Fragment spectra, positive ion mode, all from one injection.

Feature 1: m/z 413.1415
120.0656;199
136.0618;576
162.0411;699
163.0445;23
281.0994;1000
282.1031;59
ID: N6-Threonylcarbamoyladenosine, C15H20N6O8, [M+H]+, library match (level 2). SMILES C(NC(=O)Nc1ncnc2c1ncn2C1OC(CO)C(O)C1O)(C(=O)O)C(C)O. Retention 1.8 min.
Assigned peaks: 281.0994 C10H13N6O4+ (*n1cnc2c(NC(=O)NC(C(=O)O)C(C)O)ncnc21); 162.0411 C6H4N5O+; 136.0618 C5H6N5+ protonated adenine; 120.0656 C4H10NO3+ (*NC(C(=O)O)C(C)O)

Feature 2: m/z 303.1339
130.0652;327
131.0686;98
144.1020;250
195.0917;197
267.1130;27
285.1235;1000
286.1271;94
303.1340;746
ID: Ion C16H19N2O4+, likely [M+H]+ of C16H18N2O4; structure open. Estimated probability 0.88. Retention 1.9 min.
Ranked candidates for C16H18N2O4 [M+H]+: Aspergillspin B, OCC(O)C(O)CC(O)c1nccc2c1[nH]c1ccccc12, p=0.53; not listed, p=0.47
Assigned peaks: 303.1340 C16H19N2O4+ (precursor); 285.1235 C16H17N2O3+ loss of H2O; 195.0917 C13H11N2+ loss of C3H8O4; 144.1020 C7H14NO2+ loss of C9H5NO2; 130.0652 C9H8N+ loss of C7H11NO4

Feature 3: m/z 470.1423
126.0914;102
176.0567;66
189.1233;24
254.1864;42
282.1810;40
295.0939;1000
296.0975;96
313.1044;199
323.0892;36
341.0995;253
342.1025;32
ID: Ion C20H20N7O7+, likely [M+H]+ of C20H19N7O7; structure open. Estimated probability 0.96. Retention 1.6 min.
Ranked candidates for C20H19N7O7 [M+H]+: N=c1nc(O)c2nc(CN(C=O)c3ccc(C(=O)NC(CCC(=O)O)C(=O)O)cc3)cnc2[nH]1, p=0.45; not listed, p=0.55
Assigned peaks: 341.0995 C15H13N6O4+ loss of C5H7NO3; 176.0567 C7H6N5O+; 126.0914 C7H12NO+

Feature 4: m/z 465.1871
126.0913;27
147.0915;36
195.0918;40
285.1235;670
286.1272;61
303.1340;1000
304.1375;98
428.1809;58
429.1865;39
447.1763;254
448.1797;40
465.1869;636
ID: Ion C22H29N2O9+, likely [M+H]+ of C22H28N2O9; structure open. Estimated probability 0.98. Retention 1.7 min.
Assigned peaks: 465.1869 C22H29N2O9+ (precursor); 447.1763 C22H27N2O8+ loss of H2O; 303.1340 C16H19N2O4+ loss of C6H10O5; 285.1235 C16H17N2O3+ loss of C6H12O6

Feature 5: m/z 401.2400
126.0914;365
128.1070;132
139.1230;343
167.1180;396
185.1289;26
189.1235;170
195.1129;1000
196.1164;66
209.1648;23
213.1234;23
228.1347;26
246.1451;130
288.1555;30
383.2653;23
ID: Ion C18H33N4O6+, likely [M+H]+ of C18H32N4O6; structure open. Estimated probability 0.91. Retention 1.9 min.
Ranked candidates for C18H32N4O6 [M+H]+: CC(=O)NCCCCC(NC(=O)CNC(=O)C(CC(C)C)NC(C)=O)C(=O)O (in silico), p=0.10; not listed, p=0.90
Assigned peaks: 246.1451 C10H20N3O4+ loss of C8H13NO2; 195.1129 C10H15N2O2+; 189.1235 C8H17N2O3+; 167.1180 C9H15N2O+; 139.1230 C8H15N2+; 128.1070 C7H14NO+; 126.0914 C7H12NO+

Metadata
Species: Streptomyces sp.
Acquired on: Q Exactive
Sample: time: 14 days; extract: methanol; method: C18 reversed phase, positive mode DDA, Q Exactive; medium: ISP-2 agar; material: culture extract
Project: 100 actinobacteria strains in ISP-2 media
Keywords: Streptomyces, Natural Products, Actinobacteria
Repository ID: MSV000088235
